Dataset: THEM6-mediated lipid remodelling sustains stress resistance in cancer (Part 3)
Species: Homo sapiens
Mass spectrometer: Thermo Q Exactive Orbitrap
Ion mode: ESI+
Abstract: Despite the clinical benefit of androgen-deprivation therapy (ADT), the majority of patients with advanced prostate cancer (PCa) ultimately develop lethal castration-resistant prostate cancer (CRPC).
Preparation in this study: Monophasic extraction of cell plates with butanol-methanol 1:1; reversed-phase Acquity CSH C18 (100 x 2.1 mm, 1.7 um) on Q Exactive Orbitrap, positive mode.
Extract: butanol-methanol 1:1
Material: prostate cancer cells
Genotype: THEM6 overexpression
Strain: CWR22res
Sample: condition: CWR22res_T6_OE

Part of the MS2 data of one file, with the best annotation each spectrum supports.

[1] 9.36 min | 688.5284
89.0096;11 311.2564;18(C19H35O3+) 315.2592;13 325.2715;100(C20H37O3+) 330.1865;15 339.2885;48(C21H39O3+) 364.2571;19 369.1487;15 501.1675;14 554.1151;15
Assignment: Composition C38H75NO7P+; not identified further. Likely class: Glycerophospholipids.

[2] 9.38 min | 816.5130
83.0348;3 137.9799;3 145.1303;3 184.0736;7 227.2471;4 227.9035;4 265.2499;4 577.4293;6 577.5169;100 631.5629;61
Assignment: Unassigned.

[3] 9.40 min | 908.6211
81.0697;2 95.0852;3 97.1010;2 109.1010;2 123.1167;1 157.8893;1 267.2669;1 273.2569;3 341.3038;26(C21H41O3+) 631.5640;100(C41H75O4+)
Assignment: [M+NH4]+ of PI 38:2, C47H87O13P (rule-based lipid annotation).

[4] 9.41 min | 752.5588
57.0700;8(C4H9+) 121.1010;9(C9H13+) 124.1618;8 164.9325;7 197.7972;9 208.0653;8 209.2230;8 284.2653;8 333.2371;9 347.3019;9 363.2881;100(C23H39O3+) 390.2742;15(C20H41NO4P+) 611.5389;17(C41H71O3+)
Assignment: Likely formula C43H78NO7P ([M+H]+, ion C43H79NO7P+). Likely class: Glycerophospholipids.

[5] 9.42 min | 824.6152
123.1246;6 184.0729;100(C5H15NO4P+) 235.7567;5 237.2536;6 257.7941;6 422.8151;7 556.4446;6 570.6959;6 722.0637;6
Assignment: Composition C47H87NO8P+; not identified further. Likely class: Glycerophospholipids.

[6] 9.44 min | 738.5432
67.0541;7(C5H7+) 79.0541;6(C6H7+) 95.0850;8(C7H11+) 105.0696;5(C8H9+) 109.1010;10(C8H13+) 119.0854;9(C9H11+) 121.1011;7(C9H13+) 133.1005;6(C10H13+) 203.1788;13(C15H23+) 269.2258;7(C20H29+) 293.2822;12(C20H37O+) 361.2722;100(C23H37O3+) 378.2750;43(C19H41NO4P+) 597.5201;9(C40H69O3+)
Assignment: Likely formula C42H76NO7P ([M+H]+, ion C42H77NO7P+). Likely class: Glycerophospholipids.

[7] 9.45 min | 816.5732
94.9584;2 95.0854;4 97.1012;2 166.7959;2 184.0728;12 263.1928;2 304.3798;2 378.2968;2 415.5039;2 520.4154;2 530.8344;2 577.5157;12(C37H69O4+) 631.5637;100(C41H75O4+) 677.1971;2
Assignment: [M+H]+ of PS 38:2, C44H82NO10P (rule-based lipid annotation).

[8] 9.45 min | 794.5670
81.0702;2 95.0852;2 133.1008;1 173.9979;1 184.0487;2 184.0728;100(C5H15NO4P+) 367.3185;5(C23H43O3+) 507.8780;1 514.2413;1 528.3366;1 653.5479;53(C43H73O4+) 720.5620;1 726.8928;1 733.7439;1
Assignment: Composition C45H81NO8P+; not identified further. Likely class: Glycerophospholipids.
